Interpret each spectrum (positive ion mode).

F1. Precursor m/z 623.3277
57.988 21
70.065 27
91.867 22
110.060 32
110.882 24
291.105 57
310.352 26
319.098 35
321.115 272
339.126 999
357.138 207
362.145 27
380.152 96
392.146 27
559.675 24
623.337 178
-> No confident match or formula. It comes off at 336 s.

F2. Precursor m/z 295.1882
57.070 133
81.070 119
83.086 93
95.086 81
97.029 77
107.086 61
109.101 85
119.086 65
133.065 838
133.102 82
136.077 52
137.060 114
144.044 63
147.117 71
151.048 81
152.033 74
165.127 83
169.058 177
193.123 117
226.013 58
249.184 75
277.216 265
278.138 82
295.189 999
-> Likely formula C15H28O4 ([M+Na]+, ion C15H28NaO4+). Class: Fatty Acyls. This ion alone may not settle the call. (p = 0.93). It comes off at 336 s.
Peak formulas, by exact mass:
- 57.070 = C4H9+
- 81.070 = C6H9+
- 83.086 = C6H11+
- 95.086 = C7H11+
- 97.029 = C5H5O2+
- 107.086 = C8H11+
- 109.101 = C8H13+
- 119.086 = C9H11+
- 133.065 = C9H9O+
- 133.102 = C10H13+
- 137.060 = C8H9O2+
- 147.117 = C11H15+
- 165.127 = C11H17O+
- 193.123 = C12H17O2+
- 295.189 = precursor

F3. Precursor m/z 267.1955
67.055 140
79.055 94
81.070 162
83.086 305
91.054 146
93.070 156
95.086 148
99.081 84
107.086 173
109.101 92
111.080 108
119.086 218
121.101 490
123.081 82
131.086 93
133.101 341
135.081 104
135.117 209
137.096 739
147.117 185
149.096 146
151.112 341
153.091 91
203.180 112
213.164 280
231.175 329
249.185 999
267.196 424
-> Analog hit: FA 18:2;O3 | [M+H-2H2O]+ | delta -26.0157 | -C2H2. That gives C16H27O3+. The formula is firmer than the structure. It comes off at 336 s.
Peak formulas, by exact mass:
- 67.055 = C5H7+
- 79.055 = C6H7+
- 81.070 = C6H9+
- 83.086 = C6H11+
- 91.054 = C7H7+
- 93.070 = C7H9+
- 95.086 = C7H11+
- 99.081 = C6H11O+
- 107.086 = C8H11+
- 109.101 = C8H13+
- 111.080 = C7H11O+
- 119.086 = C9H11+
- 121.101 = C9H13+
- 123.081 = C8H11O+
- 131.086 = C10H11+
- 133.101 = C10H13+
- 135.081 = C9H11O+
- 135.117 = C10H15+
- 137.096 = C9H13O+
- 147.117 = C11H15+
- 149.096 = C10H13O+
- 151.112 = C10H15O+
- 203.180 = C15H23+ (loss of CH2O2 + H2O)
- 213.164 = C16H21+ (loss of 3 H2O)
- 231.175 = C16H23O+ (loss of 2 H2O)
- 249.185 = C16H25O2+ (loss of H2O)
- 267.196 = precursor

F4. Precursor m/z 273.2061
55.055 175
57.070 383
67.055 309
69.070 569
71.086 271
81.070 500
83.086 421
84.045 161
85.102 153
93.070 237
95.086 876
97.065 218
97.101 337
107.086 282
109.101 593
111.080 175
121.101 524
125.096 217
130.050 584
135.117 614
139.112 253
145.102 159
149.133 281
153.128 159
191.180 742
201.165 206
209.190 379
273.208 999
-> Likely formula C15H28O4 ([M+H]+, ion C15H29O4+). (p = 0.99). It comes off at 336 s.
Candidates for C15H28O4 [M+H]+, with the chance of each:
- Pentadecanedioic acid, O=C(O)CCCCCCCCCCCCCC(=O)O, p=0.46
- something else, p=0.54
Peak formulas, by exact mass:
- 55.055 = C4H7+
- 57.070 = C4H9+
- 67.055 = C5H7+
- 69.070 = C5H9+
- 71.086 = C5H11+
- 81.070 = C6H9+
- 83.086 = C6H11+
- 85.102 = C6H13+
- 93.070 = C7H9+
- 95.086 = C7H11+
- 97.065 = C6H9O+
- 97.101 = C7H13+
- 107.086 = C8H11+
- 109.101 = C8H13+
- 111.080 = C7H11O+
- 121.101 = C9H13+
- 125.096 = C8H13O+
- 135.117 = C10H15+
- 139.112 = C9H15O+
- 145.102 = C11H13+
- 149.133 = C11H17+
- 153.128 = C10H17O+
- 191.180 = C14H23+ (loss of CH6O4)
- 201.165 = C15H21+ (loss of H8O4)
- 209.190 = C14H25O+ (loss of CH2O2 + H2O)
- 273.208 = precursor

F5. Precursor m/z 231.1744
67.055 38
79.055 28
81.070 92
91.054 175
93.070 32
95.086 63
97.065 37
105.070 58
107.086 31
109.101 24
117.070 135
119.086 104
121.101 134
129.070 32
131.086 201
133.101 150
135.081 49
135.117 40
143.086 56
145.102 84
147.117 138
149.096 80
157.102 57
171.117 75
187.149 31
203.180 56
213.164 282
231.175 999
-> The ion is C16H23O+. (p = 1.00). It comes off at 337 s.
Peak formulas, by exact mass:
- 67.055 = C5H7+
- 79.055 = C6H7+
- 81.070 = C6H9+
- 91.054 = C7H7+
- 93.070 = C7H9+
- 95.086 = C7H11+
- 97.065 = C6H9O+
- 105.070 = C8H9+
- 107.086 = C8H11+
- 109.101 = C8H13+
- 117.070 = C9H9+
- 119.086 = C9H11+
- 121.101 = C9H13+
- 129.070 = C10H9+
- 131.086 = C10H11+
- 133.101 = C10H13+ (loss of C6H10O)
- 135.081 = C9H11O+ (loss of C7H12)
- 135.117 = C10H15+ (loss of C6H8O)
- 143.086 = C11H11+ (loss of C5H12O)
- 145.102 = C11H13+ (loss of C5H10O)
- 147.117 = C11H15+ (loss of C5H8O)
- 149.096 = C10H13O+ (loss of C6H10)
- 157.102 = C12H13+ (loss of C4H10O)
- 171.117 = C13H15+ (loss of C3H8O)
- 187.149 = C14H19+ (loss of C2H4O)
- 203.180 = C15H23+ (loss of CO)
- 213.164 = C16H21+ (loss of H2O)
- 231.175 = precursor

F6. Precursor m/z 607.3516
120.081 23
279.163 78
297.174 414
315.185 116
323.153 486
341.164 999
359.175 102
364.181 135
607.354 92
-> No annotation. It comes off at 337 s.

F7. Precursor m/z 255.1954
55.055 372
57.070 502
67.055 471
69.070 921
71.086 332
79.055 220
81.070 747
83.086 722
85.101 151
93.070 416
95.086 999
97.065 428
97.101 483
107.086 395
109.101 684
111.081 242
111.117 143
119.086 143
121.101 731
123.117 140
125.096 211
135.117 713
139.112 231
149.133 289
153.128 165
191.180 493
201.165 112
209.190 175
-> The ion is C15H27O3+. (p = 1.00). It comes off at 337 s.
Peak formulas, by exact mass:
- 55.055 = C4H7+
- 57.070 = C4H9+
- 67.055 = C5H7+
- 69.070 = C5H9+
- 71.086 = C5H11+
- 79.055 = C6H7+
- 81.070 = C6H9+
- 83.086 = C6H11+
- 85.101 = C6H13+
- 93.070 = C7H9+
- 95.086 = C7H11+
- 97.065 = C6H9O+
- 97.101 = C7H13+
- 107.086 = C8H11+
- 109.101 = C8H13+
- 111.081 = C7H11O+
- 111.117 = C8H15+
- 119.086 = C9H11+
- 121.101 = C9H13+
- 123.117 = C9H15+
- 125.096 = C8H13O+
- 135.117 = C10H15+
- 139.112 = C9H15O+
- 149.133 = C11H17+
- 153.128 = C10H17O+
- 191.180 = C14H23+ (loss of CH2O2 + H2O)
- 201.165 = C15H21+ (loss of 3 H2O)
- 209.190 = C14H25O+ (loss of CH2O2)

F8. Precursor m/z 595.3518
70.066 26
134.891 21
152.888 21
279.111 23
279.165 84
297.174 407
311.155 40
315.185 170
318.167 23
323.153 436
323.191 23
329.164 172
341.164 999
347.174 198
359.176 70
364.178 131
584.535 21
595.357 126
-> No annotation. It comes off at 338 s.

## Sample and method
Organism listed for the study: Bacteria
Acquired on: Q Exactive
Preparation in this study: Methanol extraction of cultures; C18 reversed-phase UHPLC, Thermo Q Exactive, positive polarity data-dependent LC-MS/MS.
Strain: JB182
Project: Cheese culture extracts 20190516
Tags: cheese, bacteria, siderophore
